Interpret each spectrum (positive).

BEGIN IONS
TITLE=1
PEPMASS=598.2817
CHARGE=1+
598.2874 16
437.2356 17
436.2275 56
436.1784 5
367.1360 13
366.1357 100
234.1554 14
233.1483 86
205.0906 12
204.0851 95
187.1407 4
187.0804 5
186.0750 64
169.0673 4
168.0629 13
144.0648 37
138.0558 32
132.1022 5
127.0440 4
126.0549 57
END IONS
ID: Likely formula C24H43N3O14 ([M+H]+, ion C24H44N3O14+). Likely class: Organooxygen compounds. Confidence 0.98. Retention 0.6 min.
Fragment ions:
m/z 126.0549 C6H8NO2+
m/z 132.1022 C6H14NO2+
m/z 144.0648 C6H10NO3+
m/z 186.0750 C8H12NO4+
m/z 204.0851 C8H14NO5+
m/z 233.1483 C10H21N2O4+
m/z 436.1784 C18H30NO11+
m/z 436.2275 C18H34N3O9+
m/z 437.2356 C20H37O10+
Chance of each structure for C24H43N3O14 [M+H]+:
CCC(C)C(NC(=O)C(N)C(C)OC1OC(CO)C(O)C(OC2OC(CO)C(O)C(O)C2O)C1NC(C)=O)C(=O)O (in silico) 0.11
CC(=O)NC1C(OC(C)C(N)C(=O)NC(CC(C)C)C(=O)O)OC(CO)C(O)C1OC1OC(CO)C(O)C(O)C1O (in silico) 0.04
other 0.85

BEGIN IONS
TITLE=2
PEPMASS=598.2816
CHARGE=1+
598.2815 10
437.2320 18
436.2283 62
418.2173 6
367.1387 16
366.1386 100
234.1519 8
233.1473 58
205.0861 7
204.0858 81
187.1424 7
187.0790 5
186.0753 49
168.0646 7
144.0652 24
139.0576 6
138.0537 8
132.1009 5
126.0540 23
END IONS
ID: Likely formula C24H43N3O14 ([M+H]+, ion C24H44N3O14+). Confidence 0.98. Retention 0.6 min.
Fragment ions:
m/z 126.0540 C6H8NO2+
m/z 132.1009 C6H14NO2+
m/z 138.0537 C7H8NO2+
m/z 144.0652 C6H10NO3+
m/z 168.0646 C8H10NO3+
m/z 186.0753 C8H12NO4+
m/z 187.1424 C9H19N2O2+
m/z 204.0858 C8H14NO5+
m/z 205.0861 C12H13O3+
m/z 233.1473 C10H21N2O4+
m/z 366.1386 C14H24NO10+
m/z 418.2173 C18H32N3O8+
m/z 436.2283 C18H34N3O9+
m/z 598.2815 C24H44N3O14+ precursor
Chance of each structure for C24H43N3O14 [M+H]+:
CCC(C)C(NC(=O)C(N)C(C)OC1OC(CO)C(O)C(OC2OC(CO)C(O)C(O)C2O)C1NC(C)=O)C(=O)O (in silico) 0.11
CC(=O)NC1C(OC(C)C(N)C(=O)NC(CC(C)C)C(=O)O)OC(CO)C(O)C1OC1OC(CO)C(O)C(O)C1O (in silico) 0.04
other 0.85

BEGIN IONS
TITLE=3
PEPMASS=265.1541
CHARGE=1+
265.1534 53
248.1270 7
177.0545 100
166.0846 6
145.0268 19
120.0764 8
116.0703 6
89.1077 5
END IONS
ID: C14H20N2O3, seen as [M+H]+; assigned to Feruloylputrescine, COc1cc(C=CC(=O)NCCCCN)ccc1O. Likely class: Cinnamic acids and derivatives. Confidence 0.93. Retention 1.9 min.
Fragment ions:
m/z 89.1077 C4H13N2+ (piece *NCCCCN)
m/z 116.0703 C5H10NO2+
m/z 145.0268 C9H5O2+
m/z 166.0846 C9H12NO2+ (loss of C5H9NO)
m/z 177.0545 C10H9O3+ feruloyl acylium
m/z 248.1270 C14H18NO3+ (loss of NH3)
m/z 265.1534 C14H21N2O3+ precursor
Chance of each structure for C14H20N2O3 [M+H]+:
Feruloylputrescine, COc1cc(C=CC(=O)NCCCCN)ccc1O 0.93
other 0.07

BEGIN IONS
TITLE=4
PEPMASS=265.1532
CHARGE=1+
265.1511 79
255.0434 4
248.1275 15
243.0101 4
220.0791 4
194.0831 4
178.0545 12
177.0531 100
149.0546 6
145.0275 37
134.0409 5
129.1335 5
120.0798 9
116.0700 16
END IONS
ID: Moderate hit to Feruloylputrescine, COc1cc(C=CC(=O)NCCCCN)ccc1O; C14H20N2O3 as [M+H]+. The formula is firmer than the structure. (Phenylpropanoids and polyketides > Cinnamic acids and derivatives). Retention 1.9 min.
Fragment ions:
m/z 120.0798 C8H10N+
m/z 145.0275 C9H5O2+
m/z 177.0531 C10H9O3+ (loss of C4H12N2)
m/z 248.1275 C14H18NO3+ (loss of NH3)

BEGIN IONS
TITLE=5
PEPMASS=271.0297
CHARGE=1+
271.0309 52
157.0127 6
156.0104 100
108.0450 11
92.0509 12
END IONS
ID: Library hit: sulfamethizole; C9H10N4O2S2; [M+H]+; Cc1nnc(NS(=O)(=O)c2ccc(N)cc2)s1. Compound class: Benzenoids / Benzene and substituted derivatives. Retention 2.2 min.
Fragment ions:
m/z 108.0450 C6H6NO+
m/z 156.0104 C6H6NO2S+ (piece *S(=O)(=O)c1ccc(N)cc1)
m/z 271.0309 C9H11N4O2S2+ precursor

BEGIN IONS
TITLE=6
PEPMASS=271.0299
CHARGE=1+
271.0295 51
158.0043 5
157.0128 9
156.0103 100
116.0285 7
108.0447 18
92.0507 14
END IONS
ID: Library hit: sulfamethizole; C9H10N4O2S2; [M+H]+; Cc1nnc(NS(=O)(=O)c2ccc(N)cc2)s1. Retention 2.2 min.
Fragment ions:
m/z 108.0447 C6H6NO+
m/z 156.0103 C6H6NO2S+ (piece *S(=O)(=O)c1ccc(N)cc1)
m/z 271.0295 C9H11N4O2S2+ precursor

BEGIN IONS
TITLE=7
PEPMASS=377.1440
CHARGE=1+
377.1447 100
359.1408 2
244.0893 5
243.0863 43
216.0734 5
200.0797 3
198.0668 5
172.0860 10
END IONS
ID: Neutral formula C17H20N4O6 ([M+H]+); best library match Riboflavin, SMILES n1(CC(O)C(O)C(O)CO)c2nc(=O)[nH]c(=O)c-2nc2cc(C)c(C)cc21. Compound class: Organoheterocyclic compounds > Pteridines and derivatives. Retention 2.3 min.
Fragment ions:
m/z 172.0860 C10H10N3+
m/z 198.0668 C13H10O2+•
m/z 200.0797 C11H10N3O+
m/z 377.1447 C17H21N4O6+ precursor

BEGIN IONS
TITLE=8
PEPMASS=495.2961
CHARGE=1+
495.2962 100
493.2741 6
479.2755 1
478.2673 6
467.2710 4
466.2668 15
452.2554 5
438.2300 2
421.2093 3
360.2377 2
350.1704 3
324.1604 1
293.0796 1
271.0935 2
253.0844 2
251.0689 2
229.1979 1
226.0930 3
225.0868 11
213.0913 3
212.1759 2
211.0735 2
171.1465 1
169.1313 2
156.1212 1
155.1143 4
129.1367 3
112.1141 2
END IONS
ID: Likely formula C28H38N4O4 ([M+H]+, ion C28H39N4O4+). Likely class: Macrolactams. Confidence 0.95. Retention 2.3 min.
Fragment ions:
m/z 211.0735 C14H11O2+
m/z 213.0913 C14H13O2+
m/z 225.0868 C10H13N2O4+
m/z 251.0689 C16H11O3+
m/z 253.0844 C16H13O3+
m/z 293.0796 C18H13O4+
m/z 350.1704 C20H22N4O2+•
m/z 360.2377 C21H32N2O3+•
m/z 421.2093 C25H29N2O4+ (loss of C3H10N2)
m/z 452.2554 C26H34N3O4+ (loss of C2H5N)
m/z 466.2668 C27H36N3O4+ (loss of CH3N)
m/z 478.2673 C28H36N3O4+ (loss of NH3)
m/z 495.2962 C28H39N4O4+ precursor
Chance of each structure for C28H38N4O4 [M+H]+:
O=C1CC(c2ccc(O)cc2)NCCCNCCCCN(C(=O)C=Cc2ccc(O)cc2)CCCN1 0.09
O=C1CC2NCCCNCCCCN(CCCN1)C(=O)CCc1ccc(O)c(c1)Oc1ccc2cc1 (in silico) 0.09
other 0.82

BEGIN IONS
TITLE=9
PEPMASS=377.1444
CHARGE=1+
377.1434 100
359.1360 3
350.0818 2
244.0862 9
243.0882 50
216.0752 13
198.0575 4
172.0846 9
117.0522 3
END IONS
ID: [M+H]+ of C17H20N4O6. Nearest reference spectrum Riboflavin, Cc1cc2nc3c(=O)[nH]c(=O)nc-3n(CC(O)C(O)C(O)CO)c2cc1C; the fit is partial, so an isomer is as likely. Compound class: Pteridines and derivatives. Retention 2.3 min.
Fragment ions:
m/z 216.0752 C11H10N3O2+
m/z 243.0882 C14H13NO3+•
m/z 377.1434 C17H21N4O6+ precursor

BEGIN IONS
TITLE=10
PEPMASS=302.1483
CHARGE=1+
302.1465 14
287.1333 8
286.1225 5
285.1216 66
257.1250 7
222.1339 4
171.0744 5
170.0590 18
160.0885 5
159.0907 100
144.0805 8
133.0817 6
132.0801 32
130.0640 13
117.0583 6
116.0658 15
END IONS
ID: Level 3: C16H19N3O3 | [M+H]+ | trp-pro or isomer | NC(Cc1c[nH]c2ccccc12)C(=O)N1CCCC1C(=O)O. (Organic acids and derivatives / Carboxylic acids and derivatives). Retention 2.4 min.
Fragment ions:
m/z 132.0801 C9H10N+
m/z 144.0805 C10H10N+
m/z 159.0907 C10H11N2+
m/z 170.0590 C11H8NO+
m/z 285.1216 C16H17N2O3+ (loss of NH3)
m/z 302.1465 C16H20N3O3+ precursor

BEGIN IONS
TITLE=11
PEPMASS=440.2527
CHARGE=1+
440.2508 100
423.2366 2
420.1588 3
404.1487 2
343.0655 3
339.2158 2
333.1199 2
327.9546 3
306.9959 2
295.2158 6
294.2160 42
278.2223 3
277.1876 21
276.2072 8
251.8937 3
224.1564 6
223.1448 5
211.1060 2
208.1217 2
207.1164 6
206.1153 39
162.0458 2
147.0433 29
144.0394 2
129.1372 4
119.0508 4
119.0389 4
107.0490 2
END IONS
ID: Likely formula C25H33N3O4 ([M+H]+, ion C25H34N3O4+). Confidence 0.94. Retention 2.5 min.
Fragment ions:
m/z 107.0490 C7H7O+
m/z 129.1372 C7H17N2+
m/z 144.0394 C4H6N3O3+
m/z 147.0433 C9H7O2+
m/z 206.1153 C12H16NO2+
m/z 211.1060 C10H15N2O3+
m/z 224.1564 C17H20+•
m/z 277.1876 C16H25N2O2+
m/z 278.2223 C16H28N3O+
m/z 294.2160 C16H28N3O2+
m/z 295.2158 C20H27N2+
m/z 440.2508 C25H34N3O4+ precursor
Chance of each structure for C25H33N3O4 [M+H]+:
NCCCCN(CCCNC(=O)CCc1ccc(O)cc1)C(=O)C=Cc1ccc(O)cc1 (in silico) 0.13
O=C(C=Cc1ccc(O)cc1)NCCCCNCCCNC(=O)CCc1ccc(O)cc1 (in silico) 0.09
other 0.78

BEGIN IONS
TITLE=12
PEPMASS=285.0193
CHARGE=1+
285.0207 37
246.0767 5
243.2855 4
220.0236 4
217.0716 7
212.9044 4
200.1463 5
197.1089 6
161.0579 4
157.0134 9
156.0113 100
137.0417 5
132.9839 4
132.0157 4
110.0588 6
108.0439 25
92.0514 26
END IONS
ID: Level 3: C10H9ClN4O2S | [M+H]+ | Sulfachloropyridazine or isomer | c1cc(S(=O)(=O)Nc2ccc(Cl)nn2)ccc1N The spectrum does not separate it from Sulfaclozine (Nc1ccc(S(=O)(=O)Nc2cncc(Cl)n2)cc1). Belongs to Benzenoids / Benzene and substituted derivatives. Retention 2.6 min.
Fragment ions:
m/z 108.0439 C6H6NO+
m/z 110.0588 C6H8NO+
m/z 156.0113 C6H6NO2S+
m/z 285.0207 C10H10ClN4O2S+ precursor

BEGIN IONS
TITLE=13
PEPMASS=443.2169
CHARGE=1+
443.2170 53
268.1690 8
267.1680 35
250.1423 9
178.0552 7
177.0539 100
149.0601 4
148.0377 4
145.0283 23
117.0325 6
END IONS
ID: Composition C24H31N2O6+; not identified further. Confidence 0.95. Retention 3.3 min.
Fragment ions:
m/z 117.0325 C8H5O+
m/z 145.0283 C9H5O2+
m/z 148.0377 C8H6NO2+
m/z 149.0601 C9H9O2+
m/z 177.0539 C10H9O3+
m/z 250.1423 C14H20NO3+
m/z 267.1680 C14H23N2O3+
m/z 443.2170 C24H31N2O6+ precursor

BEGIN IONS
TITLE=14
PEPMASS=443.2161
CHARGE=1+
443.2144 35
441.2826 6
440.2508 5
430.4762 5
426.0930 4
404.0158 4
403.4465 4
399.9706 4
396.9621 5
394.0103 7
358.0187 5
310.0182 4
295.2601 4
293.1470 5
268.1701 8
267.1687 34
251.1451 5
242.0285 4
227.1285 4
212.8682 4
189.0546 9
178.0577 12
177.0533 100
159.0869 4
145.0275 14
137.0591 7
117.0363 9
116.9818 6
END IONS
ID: Composition C24H31N2O6+; not identified further. Confidence 0.96. Retention 3.3 min.
Fragment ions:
m/z 116.9818 C3HO5+
m/z 137.0591 C8H9O2+
m/z 145.0275 C9H5O2+
m/z 177.0533 C10H9O3+
m/z 189.0546 C11H9O3+
m/z 267.1687 C14H23N2O3+
m/z 293.1470 C15H21N2O4+
m/z 443.2144 C24H31N2O6+ precursor

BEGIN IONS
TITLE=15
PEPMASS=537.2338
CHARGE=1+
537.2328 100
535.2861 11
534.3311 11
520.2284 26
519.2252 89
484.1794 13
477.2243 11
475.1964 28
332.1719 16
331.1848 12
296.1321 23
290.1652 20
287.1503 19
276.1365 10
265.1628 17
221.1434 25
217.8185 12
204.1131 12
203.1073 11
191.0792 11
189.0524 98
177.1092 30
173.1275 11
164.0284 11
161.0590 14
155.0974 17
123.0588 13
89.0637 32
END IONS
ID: Formula only (level 4): C26H29FN8O4, [M+H]+. Retention 3.4 min.
Fragment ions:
m/z 123.0588 C8H8F+
m/z 155.0974 C8H12FN2+
m/z 173.1275 C8H17N2O2+
m/z 203.1073 C10H16FO3+
m/z 221.1434 C13H18FN2+
m/z 475.1964 C24H24FN8O2+ (loss of C2H6O2)
m/z 477.2243 C25H29N6O4+ (loss of CHFN2)
m/z 519.2252 C26H28FN8O3+ (loss of H2O)
m/z 537.2328 C26H30FN8O4+ precursor

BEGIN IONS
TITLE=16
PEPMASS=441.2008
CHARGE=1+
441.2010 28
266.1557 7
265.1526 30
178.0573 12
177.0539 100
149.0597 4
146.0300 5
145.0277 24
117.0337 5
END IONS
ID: [M+H]+, C24H28N2O6, COc1cc(C=CC(=O)NCCCCNC(=O)C=Cc2ccc(O)c(OC)c2)ccc1O, Diferuloyl putrescine [level 2]. Retention 3.5 min.
Fragment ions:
m/z 117.0337 C8H5O+
m/z 145.0277 C9H5O2+
m/z 149.0597 C9H9O2+ (piece *C=Cc1ccc(O)c(OC)c1)
m/z 177.0539 C10H9O3+ feruloyl acylium
m/z 265.1526 C14H21N2O3+ (piece *NCCCCNC(=O)C=Cc1ccc(O)c(OC)c1)
m/z 441.2010 C24H29N2O6+ precursor

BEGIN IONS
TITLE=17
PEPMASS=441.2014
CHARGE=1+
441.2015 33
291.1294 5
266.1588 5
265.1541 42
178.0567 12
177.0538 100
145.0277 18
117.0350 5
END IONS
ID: C24H28N2O6, seen as [M+H]+. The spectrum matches Diferuloyl putrescine, COc1cc(C=CC(=O)NCCCCNC(=O)C=Cc2ccc(O)c(OC)c2)ccc1O (MSI level 2). Retention 3.5 min.
Fragment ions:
m/z 145.0277 C9H5O2+
m/z 177.0538 C10H9O3+ feruloyl acylium
m/z 265.1541 C14H21N2O3+ (piece *NCCCCNC(=O)C=Cc1ccc(O)c(OC)c1)
m/z 441.2015 C24H29N2O6+ precursor

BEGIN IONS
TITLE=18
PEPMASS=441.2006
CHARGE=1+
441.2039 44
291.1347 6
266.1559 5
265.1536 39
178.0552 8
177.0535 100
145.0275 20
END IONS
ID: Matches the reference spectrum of Diferuloyl putrescine. Formula C24H28N2O6, ion [M+H]+, structure COc1cc(C=CC(=O)NCCCCNC(=O)C=Cc2ccc(O)c(OC)c2)ccc1O. Retention 3.5 min.
Fragment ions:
m/z 145.0275 C9H5O2+
m/z 177.0535 C10H9O3+ feruloyl acylium
m/z 265.1536 C14H21N2O3+ (piece *NCCCCNC(=O)C=Cc1ccc(O)c(OC)c1)
m/z 291.1347 C20H19O2+
m/z 441.2039 C24H29N2O6+ precursor

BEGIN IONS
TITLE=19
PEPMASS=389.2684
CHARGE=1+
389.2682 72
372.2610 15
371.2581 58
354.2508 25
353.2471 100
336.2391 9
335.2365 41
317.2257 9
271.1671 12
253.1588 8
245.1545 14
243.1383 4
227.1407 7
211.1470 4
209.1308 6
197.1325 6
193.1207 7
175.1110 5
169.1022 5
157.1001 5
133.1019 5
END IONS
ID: Composition C24H37O4+; not identified further. Likely class: Steroids and steroid derivatives. Confidence 1.00. Retention 4.2 min.
Fragment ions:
m/z 157.1001 C12H13+
m/z 175.1110 C12H15O+
m/z 193.1207 C12H17O2+
m/z 197.1325 C15H17+
m/z 209.1308 C16H17+
m/z 211.1470 C16H19+
m/z 227.1407 C16H19O+
m/z 243.1383 C16H19O2+
m/z 271.1671 C18H23O2+
m/z 317.2257 C24H29+ (loss of H8O4)
m/z 335.2365 C24H31O+ (loss of 3 H2O)
m/z 353.2471 C24H33O2+ (loss of 2 H2O)
m/z 371.2581 C24H35O3+ (loss of H2O)
m/z 389.2682 C24H37O4+ precursor

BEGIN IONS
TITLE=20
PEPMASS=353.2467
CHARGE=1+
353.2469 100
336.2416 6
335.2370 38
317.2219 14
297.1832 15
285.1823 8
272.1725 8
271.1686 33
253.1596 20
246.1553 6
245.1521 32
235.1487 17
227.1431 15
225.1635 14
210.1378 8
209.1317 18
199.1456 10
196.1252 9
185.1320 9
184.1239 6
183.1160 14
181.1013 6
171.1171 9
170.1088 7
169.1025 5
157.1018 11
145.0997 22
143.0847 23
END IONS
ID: Composition C24H33O2+; not identified further. Likely class: Steroids and steroid derivatives. May be an in-source fragment. Confidence 1.00. Retention 4.2 min.
Fragment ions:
m/z 143.0847 C11H11+
m/z 145.0997 C11H13+
m/z 170.1088 C13H14+•
m/z 171.1171 C13H15+
m/z 181.1013 C14H13+
m/z 183.1160 C14H15+
m/z 184.1239 C14H16+•
m/z 185.1320 C14H17+
m/z 209.1317 C16H17+
m/z 225.1635 C17H21+
m/z 227.1431 C16H19O+
m/z 245.1521 C16H21O2+
m/z 271.1686 C18H23O2+ (loss of C6H10)
m/z 285.1823 C19H25O2+ (loss of C5H8)
m/z 297.1832 C20H25O2+ (loss of C4H8)
m/z 335.2370 C24H31O+ (loss of H2O)
m/z 353.2469 C24H33O2+ precursor

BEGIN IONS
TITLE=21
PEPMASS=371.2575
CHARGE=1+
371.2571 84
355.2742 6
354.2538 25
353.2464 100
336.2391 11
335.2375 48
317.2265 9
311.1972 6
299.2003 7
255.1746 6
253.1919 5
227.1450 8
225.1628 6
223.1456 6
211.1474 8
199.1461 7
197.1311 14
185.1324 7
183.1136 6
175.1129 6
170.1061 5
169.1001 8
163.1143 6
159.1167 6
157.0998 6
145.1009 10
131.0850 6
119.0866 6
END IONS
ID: Composition C24H35O3+; not identified further. Likely class: Steroids and steroid derivatives. Confidence 1.00. Retention 4.2 min.
Fragment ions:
m/z 131.0850 C10H11+
m/z 145.1009 C11H13+
m/z 157.0998 C12H13+
m/z 159.1167 C12H15+
m/z 169.1001 C13H13+
m/z 185.1324 C14H17+
m/z 197.1311 C15H17+
m/z 199.1461 C15H19+
m/z 211.1474 C16H19+
m/z 223.1456 C17H19+
m/z 225.1628 C17H21+
m/z 253.1919 C19H25+
m/z 255.1746 C18H23O+
m/z 299.2003 C20H27O2+ (loss of C4H8O)
m/z 311.1972 C21H27O2+ (loss of C3H8O)
m/z 317.2265 C24H29+ (loss of 3 H2O)
m/z 335.2375 C24H31O+ (loss of 2 H2O)
m/z 353.2464 C24H33O2+ (loss of H2O)
m/z 354.2538 C24H34O2+•
m/z 371.2571 C24H35O3+ precursor

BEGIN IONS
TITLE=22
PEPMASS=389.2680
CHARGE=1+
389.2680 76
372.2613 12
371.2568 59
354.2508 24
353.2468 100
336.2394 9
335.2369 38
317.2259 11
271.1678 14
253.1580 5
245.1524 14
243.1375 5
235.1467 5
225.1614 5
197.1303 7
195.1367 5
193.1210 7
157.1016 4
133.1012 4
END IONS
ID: Composition C24H37O4+; not identified further. Likely class: Steroids and steroid derivatives. Confidence 1.00. Retention 4.2 min.
Fragment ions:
m/z 133.1012 C10H13+
m/z 193.1210 C12H17O2+
m/z 195.1367 C12H19O2+
m/z 197.1303 C15H17+
m/z 225.1614 C17H21+
m/z 243.1375 C16H19O2+
m/z 245.1524 C16H21O2+
m/z 271.1678 C18H23O2+
m/z 317.2259 C24H29+ (loss of H8O4)
m/z 335.2369 C24H31O+ (loss of 3 H2O)
m/z 353.2468 C24H33O2+ (loss of 2 H2O)
m/z 371.2568 C24H35O3+ (loss of H2O)
m/z 389.2680 C24H37O4+ precursor

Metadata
Species: Homo sapiens
Acquired on: impact
Preparation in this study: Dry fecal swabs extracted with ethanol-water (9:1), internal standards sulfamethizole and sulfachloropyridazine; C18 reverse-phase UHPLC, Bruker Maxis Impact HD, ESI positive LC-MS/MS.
Sample metadata: clinical group: healthy; method: C18 reverse phase, ESI positive, Maxis Impact HD; extract: ethanol-water (9:1); material: feces; time: day 2
Dataset: Malawi Legume Study
MassIVE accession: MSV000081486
